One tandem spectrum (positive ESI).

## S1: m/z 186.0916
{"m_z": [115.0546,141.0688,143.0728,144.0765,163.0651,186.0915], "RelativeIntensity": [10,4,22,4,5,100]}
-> Ion C12H12NO+, likely [M+H]+ of C12H11NO; structure open. (p = 0.96). tR 4.1 min.
Peak formulas, by exact mass: 186.0915 = C12H12NO+ precursor | 143.0728 = C10H9N+• | 141.0688 = C11H9+ loss of CH3NO | 115.0546 = C9H7+ loss of C3H5NO

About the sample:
Source: Burkholderia cenocepacia
Mass spectrometer: impact II
This injection: strain: J2315; genotype: wild type; method: positive mode, impact II; medium: synthetic CF sputum medium (SCFM2)
Data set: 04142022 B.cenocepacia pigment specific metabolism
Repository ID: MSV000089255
